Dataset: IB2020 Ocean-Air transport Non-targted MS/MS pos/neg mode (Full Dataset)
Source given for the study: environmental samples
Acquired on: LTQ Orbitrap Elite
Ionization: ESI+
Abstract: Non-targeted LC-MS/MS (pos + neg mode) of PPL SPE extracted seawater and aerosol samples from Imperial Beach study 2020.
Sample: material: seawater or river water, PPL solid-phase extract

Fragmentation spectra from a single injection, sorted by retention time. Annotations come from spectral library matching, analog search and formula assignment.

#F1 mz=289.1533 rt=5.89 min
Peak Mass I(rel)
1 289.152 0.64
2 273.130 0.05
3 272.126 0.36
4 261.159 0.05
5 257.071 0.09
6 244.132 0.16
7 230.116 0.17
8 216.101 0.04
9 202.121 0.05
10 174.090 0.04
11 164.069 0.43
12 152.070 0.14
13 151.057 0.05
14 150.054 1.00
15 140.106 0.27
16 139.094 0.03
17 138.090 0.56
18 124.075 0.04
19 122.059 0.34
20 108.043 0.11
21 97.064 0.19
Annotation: Ion formula C16H21N2O3+; adduct and structure open. Estimated probability 0.99.
Peak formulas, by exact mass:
- 97.064 C6H9O+
- 108.043 C6H6NO+
- 122.059 C7H8NO+
- 124.075 C7H10NO+
- 138.090 C8H12NO+
- 140.106 C8H14NO+
- 150.054 C8H8NO2+
- 152.070 C8H10NO2+
- 164.069 C9H10NO2+
- 202.121 C13H16NO+ (C3H5NO2 lost)
- 216.101 C13H14NO2+ (C3H7NO lost)
- 230.116 C14H16NO2+ (C2H5NO lost)
- 244.132 C15H18NO2+ (CH3NO lost)
- 272.126 C16H18NO3+ (NH3 lost)
- 289.152 precursor

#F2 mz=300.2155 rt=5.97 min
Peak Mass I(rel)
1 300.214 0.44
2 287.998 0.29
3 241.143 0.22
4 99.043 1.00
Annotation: Ion formula C16H30NO4+; adduct and structure open. Estimated probability 0.99.
Peak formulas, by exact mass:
- 99.043 C5H7O2+
- 300.214 precursor

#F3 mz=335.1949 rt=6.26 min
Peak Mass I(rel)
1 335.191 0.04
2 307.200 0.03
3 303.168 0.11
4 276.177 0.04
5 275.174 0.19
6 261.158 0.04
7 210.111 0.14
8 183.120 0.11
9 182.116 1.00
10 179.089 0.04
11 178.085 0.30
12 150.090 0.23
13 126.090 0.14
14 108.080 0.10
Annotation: Ion C18H27N2O4+, likely [M+H]+ of C18H26N2O4; structure open. Estimated probability 0.85.
Peak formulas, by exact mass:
- 108.080 C7H10N+
- 126.090 C7H12NO+
- 150.090 C9H12NO+
- 178.085 C10H12NO2+
- 182.116 C10H16NO2+
- 210.111 C11H16NO3+
- 261.158 C15H21N2O2+ (C3H6O2 lost)
- 275.174 C16H23N2O2+ (C2H4O2 lost)
- 303.168 C17H23N2O3+ (CH4O lost)
- 335.191 precursor

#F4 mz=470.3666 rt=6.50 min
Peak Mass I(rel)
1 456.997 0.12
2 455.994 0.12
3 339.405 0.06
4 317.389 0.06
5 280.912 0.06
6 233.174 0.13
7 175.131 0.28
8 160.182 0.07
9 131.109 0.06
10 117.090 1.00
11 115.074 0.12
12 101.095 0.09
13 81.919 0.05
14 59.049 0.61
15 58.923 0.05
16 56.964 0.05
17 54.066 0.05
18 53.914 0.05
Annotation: Ion C23H52NO8+, likely [M+NH4]+ of C23H48O8; structure open. Estimated probability 0.93.
Peak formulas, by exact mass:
- 59.049 C3H7O+
- 101.095 C6H13O+
- 115.074 C6H11O2+
- 117.090 C6H13O2+
- 175.131 C9H19O3+
Structure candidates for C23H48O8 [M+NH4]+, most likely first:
- CCOCC(C)OCC(C)OCC(C)OCC(C)OCC(C)OCC(C)OCC(C)O 18%
- CCOC(C)COC(C)COC(C)COC(C)COC(C)COC(C)COC(C)CO 18%
- something else 64%

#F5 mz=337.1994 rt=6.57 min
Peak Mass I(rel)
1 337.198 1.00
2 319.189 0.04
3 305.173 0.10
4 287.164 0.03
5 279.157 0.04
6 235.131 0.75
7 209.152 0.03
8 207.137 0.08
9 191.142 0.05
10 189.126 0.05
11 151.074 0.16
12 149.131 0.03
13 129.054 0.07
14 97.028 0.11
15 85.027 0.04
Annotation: Ion formula C19H29O5+; adduct and structure open. Estimated probability 1.00.
Peak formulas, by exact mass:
- 85.027 C4H5O2+
- 97.028 C5H5O2+
- 129.054 C6H9O3+
- 151.074 C9H11O2+
- 189.126 C13H17O+
- 191.142 C13H19O+
- 207.137 C13H19O2+
- 235.131 C14H19O3+
- 279.157 C16H23O4+ (C3H6O lost)
- 305.173 C18H25O4+ (CH4O lost)
- 319.189 C19H27O4+ (H2O lost)
- 337.198 precursor

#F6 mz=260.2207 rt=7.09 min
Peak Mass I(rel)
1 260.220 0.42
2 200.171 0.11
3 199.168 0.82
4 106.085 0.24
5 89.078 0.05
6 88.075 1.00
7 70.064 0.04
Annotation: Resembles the [M+H]+ spectrum of Lauryl diethanolamide (CCCCCCCCCCCC(=O)N(CCO)CCO, m/z 288.2533); the precursor differs by -C2H4. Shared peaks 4, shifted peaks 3. That gives C14H29NO3 ([M+H]+). Suggests C2H4 fewer (chain two carbons shorter). The link is tentative.
Peak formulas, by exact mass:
- 70.064 C4H8N+
- 88.075 C4H10NO+
- 106.085 C4H12NO2+
- 199.168 C12H23O2+ (C2H7NO lost)
- 260.220 precursor

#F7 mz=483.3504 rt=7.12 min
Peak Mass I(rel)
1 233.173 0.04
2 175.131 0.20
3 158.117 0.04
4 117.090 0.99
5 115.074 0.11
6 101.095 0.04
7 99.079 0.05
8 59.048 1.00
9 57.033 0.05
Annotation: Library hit: PPG (8); C24H50O9; [M+H]+; O(CC(C)OCC(C)OCC(C)OCC(C)OCC(C)OCC(C)O)C(C)COC(C)CO.
Peak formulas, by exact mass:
- 57.033 C3H5O+
- 59.048 C3H7O+
- 99.079 C6H11O+
- 101.095 C6H13O+
- 115.074 C6H11O2+
- 117.090 C6H13O2+
- 175.131 C9H19O3+
- 233.173 C12H25O4+

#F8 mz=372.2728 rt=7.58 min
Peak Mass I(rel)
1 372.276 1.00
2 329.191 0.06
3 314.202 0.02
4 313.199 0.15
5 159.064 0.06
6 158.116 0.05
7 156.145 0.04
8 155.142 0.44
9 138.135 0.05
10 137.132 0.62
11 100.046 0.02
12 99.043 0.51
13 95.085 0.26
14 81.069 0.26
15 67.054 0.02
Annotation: Ion formula C20H38NO5+; adduct and structure open. Estimated probability 0.99.
Peak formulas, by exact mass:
- 81.069 C6H9+
- 95.085 C7H11+
- 99.043 C5H7O2+
- 137.132 C10H17+
- 155.142 C10H19O+
- 158.116 C8H16NO2+
- 159.064 C7H11O4+
- 313.199 C17H29O5+ (C3H9N lost)
- 372.276 precursor

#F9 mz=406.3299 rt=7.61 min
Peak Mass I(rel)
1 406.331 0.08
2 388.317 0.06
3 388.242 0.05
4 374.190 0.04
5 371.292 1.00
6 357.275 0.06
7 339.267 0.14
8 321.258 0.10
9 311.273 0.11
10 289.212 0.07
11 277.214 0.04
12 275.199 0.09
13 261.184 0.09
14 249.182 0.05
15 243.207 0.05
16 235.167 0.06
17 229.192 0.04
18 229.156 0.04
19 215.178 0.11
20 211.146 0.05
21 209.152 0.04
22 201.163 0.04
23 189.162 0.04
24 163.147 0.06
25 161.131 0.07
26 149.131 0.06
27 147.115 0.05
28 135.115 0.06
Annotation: Ion formula C25H44NO3+; adduct and structure open. Estimated probability 1.00.
Peak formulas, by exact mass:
- 135.115 C10H15+
- 147.115 C11H15+
- 149.131 C11H17+
- 161.131 C12H17+
- 163.147 C12H19+
- 189.162 C14H21+
- 201.163 C15H21+
- 209.152 C13H21O2+
- 211.146 C16H19+
- 215.178 C16H23+
- 235.167 C15H23O2+
- 249.182 C16H25O2+
- 275.199 C18H27O2+
- 339.267 C24H35O+ (CH9NO2 lost)
- 357.275 C24H37O2+ (CH7NO lost)
- 371.292 C25H39O2+ (H2O + NH3 lost)
- 388.317 C25H42NO2+ (H2O lost)
- 406.331 precursor

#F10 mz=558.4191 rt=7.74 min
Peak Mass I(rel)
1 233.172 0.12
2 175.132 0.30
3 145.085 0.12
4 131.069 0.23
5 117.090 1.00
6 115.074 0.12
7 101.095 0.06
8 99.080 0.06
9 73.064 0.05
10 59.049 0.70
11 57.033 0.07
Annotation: C27H56O10, seen as [M+NH4]+; assigned to PPG (9), CC(O)COC(C)COC(C)COC(C)COC(C)COC(C)COC(C)COC(C)COC(C)CO. Estimated probability 0.94.
Peak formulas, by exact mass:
- 57.033 C3H5O+
- 59.049 C3H7O+
- 73.064 C4H9O+
- 99.080 C6H11O+
- 101.095 C6H13O+
- 115.074 C6H11O2+
- 117.090 C6H13O2+
- 131.069 C6H11O3+
- 145.085 C7H13O3+
- 175.132 C9H19O3+
- 233.172 C12H25O4+
Structure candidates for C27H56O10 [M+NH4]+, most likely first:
- PPG (9), CC(O)COC(C)COC(C)COC(C)COC(C)COC(C)COC(C)COC(C)COC(C)CO 94%
- something else 6%

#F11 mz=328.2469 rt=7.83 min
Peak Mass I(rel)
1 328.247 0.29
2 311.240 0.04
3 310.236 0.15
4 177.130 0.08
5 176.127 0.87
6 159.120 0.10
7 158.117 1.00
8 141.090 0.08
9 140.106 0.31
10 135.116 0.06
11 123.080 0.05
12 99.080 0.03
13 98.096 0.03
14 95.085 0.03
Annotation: [M+H]+ of C18H33NO4; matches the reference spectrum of CC(C)CC1NC(=O)CCCCCCCC(C)OC(=O)CC1O.
Peak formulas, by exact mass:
- 123.080 C8H11O+
- 135.116 C10H15+
- 140.106 C8H14NO+
- 158.117 C8H16NO2+
- 176.127 C8H18NO3+
- 310.236 C18H32NO3+ (H2O lost)
- 328.247 precursor

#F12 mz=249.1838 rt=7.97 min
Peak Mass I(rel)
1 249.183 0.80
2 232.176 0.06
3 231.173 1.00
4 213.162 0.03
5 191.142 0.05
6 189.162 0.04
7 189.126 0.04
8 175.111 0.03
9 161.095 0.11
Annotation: Ion C16H25O2+, likely [M+H]+ of C16H24O2; structure open. Estimated probability 0.98.
Peak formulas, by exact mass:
- 161.095 C11H13O+ (C5H12O lost)
- 189.162 C14H21+ (C2H4O2 lost)
- 191.142 C13H19O+ (C3H6O lost)
- 231.173 C16H23O+ (H2O lost)
- 249.183 precursor
Structure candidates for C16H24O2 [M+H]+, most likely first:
- CC1=C2CC3CC(CO)C(C)C2(CC1=O)C3(C)C 13%
- CCCC1CCC2=C(CCC3(C)C2=CCC3O)O1 8%
- CC1(C)CCCC2(C)C1=CC(=O)C1(C)OCCC21 4%
- something else 75%

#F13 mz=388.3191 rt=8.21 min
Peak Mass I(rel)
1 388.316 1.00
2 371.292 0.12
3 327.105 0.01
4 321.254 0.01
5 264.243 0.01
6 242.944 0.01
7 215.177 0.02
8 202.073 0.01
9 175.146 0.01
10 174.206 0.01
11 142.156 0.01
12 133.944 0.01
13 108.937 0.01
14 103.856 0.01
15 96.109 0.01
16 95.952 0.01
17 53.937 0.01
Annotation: Ion formula C25H42NO2+; adduct and structure open. Estimated probability 0.94.
Peak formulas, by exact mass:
- 321.254 C24H33+ (CH9NO2 lost)
- 371.292 C25H39O2+ (NH3 lost)
- 388.316 precursor

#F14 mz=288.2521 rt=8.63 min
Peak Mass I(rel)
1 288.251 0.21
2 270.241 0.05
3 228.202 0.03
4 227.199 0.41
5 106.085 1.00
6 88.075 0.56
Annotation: Level 2: Lauryl diethanolamide | C16H33NO3 | [M+H]+ | C(CC)CCCCCCCCC(=O)N(CCO)CCO The spectrum does not place double bonds or branches.
Peak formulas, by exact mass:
- 88.075 C4H10NO+
- 106.085 C4H12NO2+
- 227.199 C14H27O2+ (C2H7NO lost)
- 270.241 C16H32NO2+ (H2O lost)
- 288.251 precursor

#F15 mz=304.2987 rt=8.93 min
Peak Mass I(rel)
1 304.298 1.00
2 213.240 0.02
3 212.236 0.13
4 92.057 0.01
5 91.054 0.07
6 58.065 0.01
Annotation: [M]+ of C21H38N: Benzododecinium, CCCCCCCCCCCC[N+](C)(C)Cc1ccccc1, or an isomer much like it. Estimated probability 0.93.
Peak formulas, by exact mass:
- 58.065 C3H8N+
- 91.054 C7H7+
- 212.236 C14H30N+ (C7H8 lost)
- 304.298 precursor
Structure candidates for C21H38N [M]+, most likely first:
- Benzododecinium, CCCCCCCCCCCC[N+](C)(C)Cc1ccccc1 93%
- something else 7%

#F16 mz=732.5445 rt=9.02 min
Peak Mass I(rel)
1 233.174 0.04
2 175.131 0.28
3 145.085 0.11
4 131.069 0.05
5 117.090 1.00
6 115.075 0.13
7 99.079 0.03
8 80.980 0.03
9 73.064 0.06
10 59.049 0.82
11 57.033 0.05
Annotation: C36H74O13, seen as [M+NH4]+; assigned to PPG (12), CC(O)COC(C)COC(C)COC(C)COC(C)COC(C)COC(C)COC(C)COC(C)COC(C)COC(C)COC(C)CO. Estimated probability 0.94.
Peak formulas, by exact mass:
- 57.033 C3H5O+
- 59.049 C3H7O+
- 73.064 C4H9O+
- 115.075 C6H11O2+
- 117.090 C6H13O2+
- 131.069 C6H11O3+
- 145.085 C7H13O3+
- 175.131 C9H19O3+
Structure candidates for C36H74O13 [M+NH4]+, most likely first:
- PPG (12), CC(O)COC(C)COC(C)COC(C)COC(C)COC(C)COC(C)COC(C)COC(C)COC(C)COC(C)COC(C)CO 94%
- something else 6%

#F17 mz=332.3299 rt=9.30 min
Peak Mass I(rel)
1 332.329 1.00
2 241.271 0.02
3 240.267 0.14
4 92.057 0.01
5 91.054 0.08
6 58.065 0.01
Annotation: [M]+ of C23H42N: Benzyl-dimethyl-tetradecylammonium, CCCCCCCCCCCCCC[N+](C)(C)Cc1ccccc1, or an isomer much like it. Estimated probability 0.96.
Peak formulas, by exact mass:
- 58.065 C3H8N+
- 91.054 C7H7+
- 240.267 C16H34N+ (C7H8 lost)
- 332.329 precursor
Structure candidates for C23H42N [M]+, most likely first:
- Benzyl-dimethyl-tetradecylammonium, CCCCCCCCCCCCCC[N+](C)(C)Cc1ccccc1 96%
- something else 4%

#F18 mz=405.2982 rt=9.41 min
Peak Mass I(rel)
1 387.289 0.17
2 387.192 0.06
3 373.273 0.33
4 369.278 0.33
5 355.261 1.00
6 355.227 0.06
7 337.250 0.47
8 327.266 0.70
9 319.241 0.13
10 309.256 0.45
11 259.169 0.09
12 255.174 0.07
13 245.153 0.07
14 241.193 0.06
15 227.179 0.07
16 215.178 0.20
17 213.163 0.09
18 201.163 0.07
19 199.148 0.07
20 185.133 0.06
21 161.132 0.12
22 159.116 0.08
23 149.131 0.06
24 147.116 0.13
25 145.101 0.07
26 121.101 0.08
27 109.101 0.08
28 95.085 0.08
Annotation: Level 3: C25H40O4 | [M+H]+ | methyl (3alpha)-3-hydroxy-12-oxocholan-24-oate or isomer | COC(=O)CCC(C)C1CCC2C3CCC4CC(O)CCC4(C)C3CC(=O)C12C.
Peak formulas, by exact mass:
- 95.085 C7H11+
- 109.101 C8H13+
- 121.101 C9H13+
- 145.101 C11H13+
- 147.116 C11H15+
- 149.131 C11H17+
- 159.116 C12H15+
- 161.132 C12H17+
- 201.163 C15H21+
- 213.163 C16H21+
- 215.178 C16H23+
- 241.193 C18H25+
- 245.153 C16H21O2+
- 309.256 C23H33+ (C2H8O4 lost)
- 319.241 C24H31+ (CH10O4 lost)
- 327.266 C23H35O+ (C2H6O3 lost)
- 337.250 C24H33O+ (CH8O3 lost)
- 355.261 C24H35O2+ (CH6O2 lost)
- 369.278 C25H37O2+ (2 H2O lost)

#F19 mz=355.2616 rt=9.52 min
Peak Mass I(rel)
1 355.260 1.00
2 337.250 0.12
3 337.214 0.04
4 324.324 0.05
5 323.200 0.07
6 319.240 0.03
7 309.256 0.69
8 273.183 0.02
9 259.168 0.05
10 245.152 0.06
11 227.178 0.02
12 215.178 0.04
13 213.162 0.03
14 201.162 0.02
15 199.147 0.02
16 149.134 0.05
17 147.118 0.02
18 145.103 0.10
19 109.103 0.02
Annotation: Ion formula C24H35O2+; adduct and structure open. Estimated probability 1.00.
Peak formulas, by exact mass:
- 215.178 C16H23+
- 245.152 C16H21O2+
- 259.168 C17H23O2+ (C7H12 lost)
- 309.256 C23H33+ (CH2O2 lost)
- 337.250 C24H33O+ (H2O lost)
- 355.260 precursor

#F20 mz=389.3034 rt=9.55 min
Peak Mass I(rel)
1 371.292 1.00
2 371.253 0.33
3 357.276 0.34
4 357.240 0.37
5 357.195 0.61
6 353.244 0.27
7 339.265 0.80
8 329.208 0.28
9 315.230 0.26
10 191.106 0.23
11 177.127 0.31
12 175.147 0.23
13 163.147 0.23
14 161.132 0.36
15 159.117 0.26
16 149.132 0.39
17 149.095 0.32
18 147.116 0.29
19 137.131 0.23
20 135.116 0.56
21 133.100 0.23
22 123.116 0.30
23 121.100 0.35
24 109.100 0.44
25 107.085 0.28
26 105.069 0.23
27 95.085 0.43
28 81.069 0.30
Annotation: Ion formula C25H41O3+; adduct and structure open. Estimated probability 0.99.
Peak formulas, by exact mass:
- 81.069 C6H9+
- 95.085 C7H11+
- 105.069 C8H9+
- 107.085 C8H11+
- 109.100 C8H13+
- 121.100 C9H13+
- 123.116 C9H15+
- 133.100 C10H13+
- 135.116 C10H15+
- 137.131 C10H17+
- 147.116 C11H15+
- 149.095 C10H13O+
- 149.132 C11H17+
- 159.117 C12H15+
- 161.132 C12H17+
- 163.147 C12H19+
- 175.147 C13H19+
- 177.127 C12H17O+
- 191.106 C12H15O2+
- 315.230 C21H31O2+ (C4H10O lost)
- 339.265 C24H35O+ (CH6O2 lost)
- 357.276 C24H37O2+ (CH4O lost)
- 371.292 C25H39O2+ (H2O lost)
